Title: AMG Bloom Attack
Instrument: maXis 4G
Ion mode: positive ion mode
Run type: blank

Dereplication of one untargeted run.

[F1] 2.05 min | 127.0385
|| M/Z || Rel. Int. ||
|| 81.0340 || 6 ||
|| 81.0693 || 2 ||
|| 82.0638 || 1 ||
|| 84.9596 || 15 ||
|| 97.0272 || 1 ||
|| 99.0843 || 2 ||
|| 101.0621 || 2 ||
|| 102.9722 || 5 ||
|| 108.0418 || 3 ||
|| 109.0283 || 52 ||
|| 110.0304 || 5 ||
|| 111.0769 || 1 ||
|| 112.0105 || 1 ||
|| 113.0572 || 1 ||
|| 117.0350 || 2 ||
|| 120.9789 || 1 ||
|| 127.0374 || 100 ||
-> The ion is C6H7O3+.
Annotated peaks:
  127.0374: C6H7O3+ precursor
  109.0283: C6H5O2+ (H2O lost)
  81.0340: C5H5O+ (CH2O2 lost)

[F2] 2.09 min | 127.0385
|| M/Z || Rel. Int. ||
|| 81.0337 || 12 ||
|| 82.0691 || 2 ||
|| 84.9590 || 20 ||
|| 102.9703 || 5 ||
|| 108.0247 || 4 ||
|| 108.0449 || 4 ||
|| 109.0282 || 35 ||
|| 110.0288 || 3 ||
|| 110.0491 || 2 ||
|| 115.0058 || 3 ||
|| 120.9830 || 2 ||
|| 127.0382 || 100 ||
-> The ion is C6H7O3+.
Annotated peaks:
  127.0382: C6H7O3+ precursor
  109.0282: C6H5O2+ (H2O lost)
  81.0337: C5H5O+ (CH2O2 lost)

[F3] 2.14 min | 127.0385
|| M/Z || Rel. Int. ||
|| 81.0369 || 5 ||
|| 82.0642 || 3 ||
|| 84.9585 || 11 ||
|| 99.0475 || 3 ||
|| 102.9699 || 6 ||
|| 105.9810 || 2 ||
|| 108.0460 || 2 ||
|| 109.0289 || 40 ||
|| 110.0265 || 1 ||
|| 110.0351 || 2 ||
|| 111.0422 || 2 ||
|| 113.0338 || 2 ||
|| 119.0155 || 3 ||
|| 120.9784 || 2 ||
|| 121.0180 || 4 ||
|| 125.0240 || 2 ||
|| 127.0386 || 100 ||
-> The ion is C6H7O3+.
Annotated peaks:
  127.0386: C6H7O3+ precursor
  109.0289: C6H5O2+ (H2O lost)

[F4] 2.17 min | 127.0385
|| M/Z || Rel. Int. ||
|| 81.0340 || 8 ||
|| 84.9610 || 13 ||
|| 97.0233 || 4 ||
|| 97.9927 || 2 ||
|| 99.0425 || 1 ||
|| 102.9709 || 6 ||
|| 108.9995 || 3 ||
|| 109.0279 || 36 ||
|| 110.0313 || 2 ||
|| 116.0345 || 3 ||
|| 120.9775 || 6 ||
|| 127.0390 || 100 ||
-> The ion is C6H7O3+.
Annotated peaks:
  127.0390: C6H7O3+ precursor
  109.0279: C6H5O2+ (H2O lost)
  99.0425: C5H7O2+ (CO lost)
  81.0340: C5H5O+ (CH2O2 lost)

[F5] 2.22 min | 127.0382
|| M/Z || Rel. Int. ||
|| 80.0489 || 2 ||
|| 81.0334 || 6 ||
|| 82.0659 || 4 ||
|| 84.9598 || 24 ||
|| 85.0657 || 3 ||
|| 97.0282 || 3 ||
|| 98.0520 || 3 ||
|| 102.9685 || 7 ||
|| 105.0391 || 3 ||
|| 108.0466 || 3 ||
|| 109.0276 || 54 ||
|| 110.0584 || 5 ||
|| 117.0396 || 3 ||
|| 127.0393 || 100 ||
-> The ion is C6H7O3+.
Annotated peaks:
  127.0393: C6H7O3+ precursor
  109.0276: C6H5O2+ (H2O lost)
  97.0282: C5H5O2+ (CH2O lost)
  81.0334: C5H5O+ (CH2O2 lost)

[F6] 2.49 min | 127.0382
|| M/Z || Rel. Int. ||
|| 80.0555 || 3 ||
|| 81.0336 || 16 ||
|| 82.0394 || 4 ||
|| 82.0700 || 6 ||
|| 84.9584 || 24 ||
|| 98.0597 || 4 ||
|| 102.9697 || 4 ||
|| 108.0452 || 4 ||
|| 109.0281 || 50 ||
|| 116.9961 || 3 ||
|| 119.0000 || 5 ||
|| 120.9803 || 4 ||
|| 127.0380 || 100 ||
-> The ion is C6H7O3+.
Annotated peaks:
  127.0380: C6H7O3+ precursor
  109.0281: C6H5O2+ (H2O lost)
  81.0336: C5H5O+ (CH2O2 lost)

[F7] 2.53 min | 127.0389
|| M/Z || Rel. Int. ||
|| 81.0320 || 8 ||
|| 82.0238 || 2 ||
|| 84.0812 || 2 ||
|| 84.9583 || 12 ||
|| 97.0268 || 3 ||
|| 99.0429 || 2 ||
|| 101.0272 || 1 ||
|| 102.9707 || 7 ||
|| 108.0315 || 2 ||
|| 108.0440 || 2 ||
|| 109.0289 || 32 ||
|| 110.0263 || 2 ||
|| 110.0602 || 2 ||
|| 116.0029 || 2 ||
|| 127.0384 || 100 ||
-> The ion is C6H7O3+.
Annotated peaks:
  127.0384: C6H7O3+ precursor
  109.0289: C6H5O2+ (H2O lost)
  99.0429: C5H7O2+ (CO lost)
  97.0268: C5H5O2+ (CH2O lost)
  81.0320: C5H5O+ (CH2O2 lost)

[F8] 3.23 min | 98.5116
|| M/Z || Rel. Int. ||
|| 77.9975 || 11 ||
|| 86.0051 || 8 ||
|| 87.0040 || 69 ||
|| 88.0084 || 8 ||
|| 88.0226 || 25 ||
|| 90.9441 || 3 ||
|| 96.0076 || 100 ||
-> No annotation.

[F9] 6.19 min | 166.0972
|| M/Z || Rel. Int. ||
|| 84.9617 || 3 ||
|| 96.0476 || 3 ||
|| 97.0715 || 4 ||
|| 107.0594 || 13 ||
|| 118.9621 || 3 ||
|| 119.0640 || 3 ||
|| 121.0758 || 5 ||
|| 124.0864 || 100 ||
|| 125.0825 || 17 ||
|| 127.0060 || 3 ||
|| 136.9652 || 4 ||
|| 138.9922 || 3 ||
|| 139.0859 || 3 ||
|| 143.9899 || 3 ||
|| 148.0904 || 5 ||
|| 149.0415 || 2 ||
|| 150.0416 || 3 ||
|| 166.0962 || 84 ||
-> Ion C8H12N3O+, likely [M+H]+ of C8H11N3O; structure open.
Annotated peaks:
  166.0962: C8H12N3O+ precursor
  124.0864: C6H10N3+ (C2H2O lost)
  121.0758: C7H9N2+ (CH3NO lost)
  107.0594: C6H7N2+ (C2H5NO lost)

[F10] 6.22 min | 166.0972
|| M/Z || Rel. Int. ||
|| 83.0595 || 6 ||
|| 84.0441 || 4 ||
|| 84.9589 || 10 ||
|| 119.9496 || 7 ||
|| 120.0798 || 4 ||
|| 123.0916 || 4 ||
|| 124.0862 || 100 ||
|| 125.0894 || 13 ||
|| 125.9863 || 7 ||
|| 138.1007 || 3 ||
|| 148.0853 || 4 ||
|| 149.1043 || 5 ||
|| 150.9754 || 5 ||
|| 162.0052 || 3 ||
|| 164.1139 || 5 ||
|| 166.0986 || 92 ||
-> Ion C8H12N3O+, likely [M+H]+ of C8H11N3O; structure open. Likely class: Organonitrogen compounds.
Annotated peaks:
  166.0986: C8H12N3O+ precursor
  148.0853: C8H10N3+ (H2O lost)
  124.0862: C6H10N3+ (C2H2O lost)
  84.0441: C4H6NO+ (C4H6N2 lost)
  83.0595: C4H7N2+ (C4H5NO lost)

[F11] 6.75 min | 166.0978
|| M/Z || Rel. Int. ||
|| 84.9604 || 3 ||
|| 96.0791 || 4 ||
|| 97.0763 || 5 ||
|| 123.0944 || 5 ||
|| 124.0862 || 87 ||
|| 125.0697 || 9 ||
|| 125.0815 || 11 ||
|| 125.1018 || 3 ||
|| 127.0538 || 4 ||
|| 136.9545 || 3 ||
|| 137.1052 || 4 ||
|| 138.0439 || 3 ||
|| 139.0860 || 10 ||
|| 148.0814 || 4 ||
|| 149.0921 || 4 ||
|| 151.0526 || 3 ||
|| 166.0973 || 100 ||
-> Ion C8H12N3O+, likely [M+H]+ of C8H11N3O; structure open. Likely class: Organonitrogen compounds.
Candidates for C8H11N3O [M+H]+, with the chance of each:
  N-(4,6-dimethylpyrimidin-2-yl)acetamide, CC(=O)Nc1nc(C)cc(C)n1 (5%)
  N-(2,5-dimethylpyrimidin-4-yl)acetamide, CC(=O)Nc1nc(C)ncc1C (in silico) (5%)
  none of these (90%)
Annotated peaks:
  166.0973: C8H12N3O+ precursor
  139.0860: C7H11N2O+ (HCN lost)
  125.0697: C6H9N2O+ (C2H3N lost)
  124.0862: C6H10N3+ (C2H2O lost)
  97.0763: C5H9N2+ (C3H3NO lost)
  96.0791: C6H10N+ (C2H2N2O lost)

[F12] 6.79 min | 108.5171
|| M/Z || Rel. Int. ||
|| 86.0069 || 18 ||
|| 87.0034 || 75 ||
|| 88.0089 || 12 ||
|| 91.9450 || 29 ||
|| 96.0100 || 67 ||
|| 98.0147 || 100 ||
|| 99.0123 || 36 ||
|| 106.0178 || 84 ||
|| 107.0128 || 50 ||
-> Unassigned.

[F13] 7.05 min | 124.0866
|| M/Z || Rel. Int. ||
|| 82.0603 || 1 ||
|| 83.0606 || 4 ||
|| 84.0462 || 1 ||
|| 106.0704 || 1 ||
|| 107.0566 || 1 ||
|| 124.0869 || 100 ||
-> The ion is C6H10N3+.
Annotated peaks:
  124.0869: C6H10N3+ precursor
  83.0606: C4H7N2+ (C2H3N lost)

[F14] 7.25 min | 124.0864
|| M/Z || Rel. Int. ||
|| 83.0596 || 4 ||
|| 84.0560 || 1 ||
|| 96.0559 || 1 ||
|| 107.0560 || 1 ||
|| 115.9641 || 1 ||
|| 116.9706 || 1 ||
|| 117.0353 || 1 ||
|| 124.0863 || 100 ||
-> The ion is C6H10N3+.
Annotated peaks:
  124.0863: C6H10N3+ precursor
  96.0559: C4H6N3+ (C2H4 lost)
  84.0560: C3H6N3+ (C3H4 lost)
  83.0596: C4H7N2+ (C2H3N lost)

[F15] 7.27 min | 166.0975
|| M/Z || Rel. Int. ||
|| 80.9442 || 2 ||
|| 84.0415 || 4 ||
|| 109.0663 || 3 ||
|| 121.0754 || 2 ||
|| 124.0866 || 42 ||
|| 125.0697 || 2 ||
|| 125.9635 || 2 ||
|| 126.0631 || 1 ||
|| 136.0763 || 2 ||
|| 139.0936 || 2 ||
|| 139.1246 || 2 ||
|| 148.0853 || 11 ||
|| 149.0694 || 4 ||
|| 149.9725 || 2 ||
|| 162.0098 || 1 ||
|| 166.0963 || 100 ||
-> Ion C8H12N3O+, likely [M+H]+ of C8H11N3O; structure open.
Candidates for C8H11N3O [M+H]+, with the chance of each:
  CC(=O)Nc1cnc(C)nc1C (in silico) (7%)
  N-(2,5-dimethylpyrimidin-4-yl)acetamide, CC(=O)Nc1nc(C)ncc1C (in silico) (7%)
  N-(4,6-dimethylpyrimidin-2-yl)acetamide, CC(=O)Nc1nc(C)cc(C)n1 (6%)
  1-(4,6-dimethyl-1,3,5-triazin-2-yl)propan-2-one, CC(=O)Cc1nc(C)nc(C)n1 (6%)
  N-(2,6-dimethylpyrimidin-4-yl)acetamide, CC(=O)Nc1cc(C)nc(C)n1 (in silico) (3%)
  none of these (71%)
Annotated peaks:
  166.0963: C8H12N3O+ precursor
  149.0694: C8H9N2O+ (NH3 lost)
  148.0853: C8H10N3+ (H2O lost)
  125.0697: C6H9N2O+ (C2H3N lost)
  124.0866: C6H10N3+ (C2H2O lost)
  121.0754: C7H9N2+ (CH3NO lost)

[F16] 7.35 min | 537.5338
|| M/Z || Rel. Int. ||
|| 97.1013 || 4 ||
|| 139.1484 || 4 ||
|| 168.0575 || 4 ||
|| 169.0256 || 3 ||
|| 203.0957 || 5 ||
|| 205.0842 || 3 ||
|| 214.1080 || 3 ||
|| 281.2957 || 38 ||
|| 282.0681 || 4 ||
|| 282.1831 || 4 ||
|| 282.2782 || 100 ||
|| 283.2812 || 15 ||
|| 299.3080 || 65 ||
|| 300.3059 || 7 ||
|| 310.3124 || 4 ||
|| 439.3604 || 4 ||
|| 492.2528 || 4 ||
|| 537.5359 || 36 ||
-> Ion C34H69N2O2+, likely [M+H]+ of C34H68N2O2; structure open. Likely class: Fatty Acyls.
Candidates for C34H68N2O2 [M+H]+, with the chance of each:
  N-[2-(hexadecanoylamino)ethyl]hexadecanamide, CCCCCCCCCCCCCCCC(=O)NCCNC(=O)CCCCCCCCCCCCCCC (60%)
  none of these (40%)
Annotated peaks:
  537.5359: C34H69N2O2+ precursor
  299.3080: C18H39N2O+
  282.2782: C18H36NO+
  281.2957: C18H37N2+

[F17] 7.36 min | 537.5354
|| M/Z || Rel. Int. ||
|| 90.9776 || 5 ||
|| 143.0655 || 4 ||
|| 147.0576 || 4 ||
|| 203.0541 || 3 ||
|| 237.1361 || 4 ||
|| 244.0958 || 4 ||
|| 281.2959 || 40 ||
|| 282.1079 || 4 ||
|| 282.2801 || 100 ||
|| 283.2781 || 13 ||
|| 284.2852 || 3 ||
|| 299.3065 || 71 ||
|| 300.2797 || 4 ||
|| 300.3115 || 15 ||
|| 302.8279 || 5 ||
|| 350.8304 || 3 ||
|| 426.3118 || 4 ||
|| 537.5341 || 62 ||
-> Ion C34H69N2O2+, likely [M+H]+ of C34H68N2O2; structure open.
Candidates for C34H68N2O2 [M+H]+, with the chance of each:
  N-[2-(hexadecanoylamino)ethyl]hexadecanamide, CCCCCCCCCCCCCCCC(=O)NCCNC(=O)CCCCCCCCCCCCCCC (60%)
  none of these (40%)
Annotated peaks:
  537.5341: C34H69N2O2+ precursor
  299.3065: C18H39N2O+
  282.2801: C18H36NO+
  281.2959: C18H37N2+

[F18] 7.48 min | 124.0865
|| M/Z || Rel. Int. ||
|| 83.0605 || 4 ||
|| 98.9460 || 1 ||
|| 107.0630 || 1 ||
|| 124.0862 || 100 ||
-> The ion is C6H10N3+.
Annotated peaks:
  124.0862: C6H10N3+ precursor
  83.0605: C4H7N2+ (C2H3N lost)

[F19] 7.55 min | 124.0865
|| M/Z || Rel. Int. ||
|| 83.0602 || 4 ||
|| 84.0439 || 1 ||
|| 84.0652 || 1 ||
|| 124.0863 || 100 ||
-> The ion is C6H10N3+.
Annotated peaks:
  124.0863: C6H10N3+ precursor
  83.0602: C4H7N2+ (C2H3N lost)

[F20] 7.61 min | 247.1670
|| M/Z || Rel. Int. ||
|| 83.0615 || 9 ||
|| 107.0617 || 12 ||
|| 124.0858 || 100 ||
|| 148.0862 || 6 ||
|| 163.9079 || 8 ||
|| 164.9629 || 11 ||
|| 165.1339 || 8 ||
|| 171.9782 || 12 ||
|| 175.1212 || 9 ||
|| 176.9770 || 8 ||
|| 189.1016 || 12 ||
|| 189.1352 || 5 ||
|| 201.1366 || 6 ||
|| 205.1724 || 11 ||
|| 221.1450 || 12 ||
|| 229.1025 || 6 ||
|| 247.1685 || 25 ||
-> The ion is C12H19N6+.
Annotated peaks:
  247.1685: C12H19N6+ precursor
  148.0862: C8H10N3+ (C4H9N3 lost)
  124.0858: C6H10N3+ (C6H9N3 lost)
  107.0617: C6H7N2+ (C6H12N4 lost)
  83.0615: C4H7N2+ (C8H12N4 lost)

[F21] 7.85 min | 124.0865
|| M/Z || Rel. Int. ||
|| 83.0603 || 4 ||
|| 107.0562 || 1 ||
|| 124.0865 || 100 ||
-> The ion is C6H10N3+. Likely class: Diazines.
Annotated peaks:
  124.0865: C6H10N3+ precursor
  83.0603: C4H7N2+ (C2H3N lost)

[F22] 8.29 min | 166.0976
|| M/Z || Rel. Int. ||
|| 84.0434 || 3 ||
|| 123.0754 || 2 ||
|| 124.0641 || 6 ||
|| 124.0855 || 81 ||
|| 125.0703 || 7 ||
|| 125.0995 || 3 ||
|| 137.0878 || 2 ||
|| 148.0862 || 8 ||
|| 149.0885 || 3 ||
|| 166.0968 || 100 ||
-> Ion C8H12N3O+, likely [M+H]+ of C8H11N3O; structure open. Likely class: Organonitrogen compounds.
Candidates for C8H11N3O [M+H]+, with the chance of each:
  N-(4,6-dimethylpyrimidin-2-yl)acetamide, CC(=O)Nc1nc(C)cc(C)n1 (5%)
  N-(2,5-dimethylpyrimidin-4-yl)acetamide, CC(=O)Nc1nc(C)ncc1C (in silico) (5%)
  none of these (90%)
Annotated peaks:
  166.0968: C8H12N3O+ precursor
  148.0862: C8H10N3+ (H2O lost)
  125.0703: C6H9N2O+ (C2H3N lost)
  124.0855: C6H10N3+ (C2H2O lost)

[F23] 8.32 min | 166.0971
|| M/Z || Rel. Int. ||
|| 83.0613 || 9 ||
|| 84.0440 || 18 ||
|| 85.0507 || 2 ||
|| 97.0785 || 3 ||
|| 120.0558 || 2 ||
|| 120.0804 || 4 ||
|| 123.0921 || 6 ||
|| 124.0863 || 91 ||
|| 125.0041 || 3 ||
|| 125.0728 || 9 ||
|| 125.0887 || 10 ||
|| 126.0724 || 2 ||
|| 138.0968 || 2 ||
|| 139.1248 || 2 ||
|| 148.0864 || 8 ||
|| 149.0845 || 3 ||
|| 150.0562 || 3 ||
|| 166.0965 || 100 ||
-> Ion C8H12N3O+, likely [M+H]+ of C8H11N3O; structure open. Likely class: Organonitrogen compounds.
Candidates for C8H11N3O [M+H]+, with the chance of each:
  N-(4,6-dimethylpyrimidin-2-yl)acetamide, CC(=O)Nc1nc(C)cc(C)n1 (5%)
  N-(2,5-dimethylpyrimidin-4-yl)acetamide, CC(=O)Nc1nc(C)ncc1C (in silico) (5%)
  none of these (90%)
Annotated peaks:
  166.0965: C8H12N3O+ precursor
  148.0864: C8H10N3+ (H2O lost)
  124.0863: C6H10N3+ (C2H2O lost)
  123.0921: C7H11N2+ (HNCO lost)
  84.0440: C4H6NO+ (C4H6N2 lost)
  83.0613: C4H7N2+ (C4H5NO lost)

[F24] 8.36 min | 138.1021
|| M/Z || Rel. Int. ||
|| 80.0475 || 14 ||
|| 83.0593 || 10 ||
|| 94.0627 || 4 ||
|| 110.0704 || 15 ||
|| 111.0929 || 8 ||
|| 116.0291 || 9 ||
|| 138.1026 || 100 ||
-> Ion C7H12N3+, likely [M+H]+ of C7H11N3; structure open.
Candidates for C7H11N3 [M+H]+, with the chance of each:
  3-methyl-7,8-dihydro-6H-pyrazolo[1,2-a][1,2,4]triazine, CC1=CN2CCCN2C=N1 (8%)
  5-amino-4-ethyl-2,3-dihydropyrrole-4-carbonitrile, CCC1(C#N)CCN=C1N (7%)
  6,7,8,9-tetrahydro-2H-pyrimido[1,2-a]pyrimidine, C1=CN2CCCN=C2NC1 (in silico) (6%)
  none of these (79%)
Annotated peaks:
  138.1026: C7H12N3+ precursor
  111.0929: C6H11N2+ (HCN lost)
  110.0704: C5H8N3+ (C2H4 lost)
  83.0593: C4H7N2+ (C3H5N lost)

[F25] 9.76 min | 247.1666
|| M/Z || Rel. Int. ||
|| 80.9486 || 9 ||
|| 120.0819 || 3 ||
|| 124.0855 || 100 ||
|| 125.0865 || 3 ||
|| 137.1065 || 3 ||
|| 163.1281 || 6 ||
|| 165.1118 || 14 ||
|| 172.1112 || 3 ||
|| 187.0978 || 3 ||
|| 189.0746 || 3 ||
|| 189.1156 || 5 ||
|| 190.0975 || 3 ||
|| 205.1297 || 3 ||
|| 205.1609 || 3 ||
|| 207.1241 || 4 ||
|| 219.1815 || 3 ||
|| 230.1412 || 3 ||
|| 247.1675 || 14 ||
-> The ion is C12H19N6+.
Annotated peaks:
  247.1675: C12H19N6+ precursor
  165.1118: C8H13N4+ (C4H6N2 lost)
  124.0855: C6H10N3+ (C6H9N3 lost)

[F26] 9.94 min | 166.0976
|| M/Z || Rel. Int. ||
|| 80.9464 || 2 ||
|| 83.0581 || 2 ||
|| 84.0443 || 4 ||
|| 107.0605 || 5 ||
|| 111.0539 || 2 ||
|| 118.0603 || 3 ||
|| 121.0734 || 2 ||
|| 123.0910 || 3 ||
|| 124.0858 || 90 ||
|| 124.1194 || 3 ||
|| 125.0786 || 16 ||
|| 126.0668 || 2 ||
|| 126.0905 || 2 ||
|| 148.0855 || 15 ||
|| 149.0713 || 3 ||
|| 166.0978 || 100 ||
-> Ion C8H12N3O+, likely [M+H]+ of C8H11N3O; structure open.
Candidates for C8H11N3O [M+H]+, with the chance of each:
  N-(2,4-diaminophenyl)acetamide, CC(=O)Nc1ccc(N)cc1N (6%)
  CC(=O)Nc1ccc(C)c(N)n1 (in silico) (5%)
  CC(=O)Nc1nc(N)ccc1C (in silico) (4%)
  CC(=O)Nc1cc(C)cc(N)n1 (in silico) (4%)
  none of these (81%)
Annotated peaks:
  166.0978: C8H12N3O+ precursor
  148.0855: C8H10N3+ (H2O lost)
  124.0858: C6H10N3+ (C2H2O lost)
  107.0605: C6H7N2+ (C2H5NO lost)
  84.0443: C4H6NO+ (C4H6N2 lost)
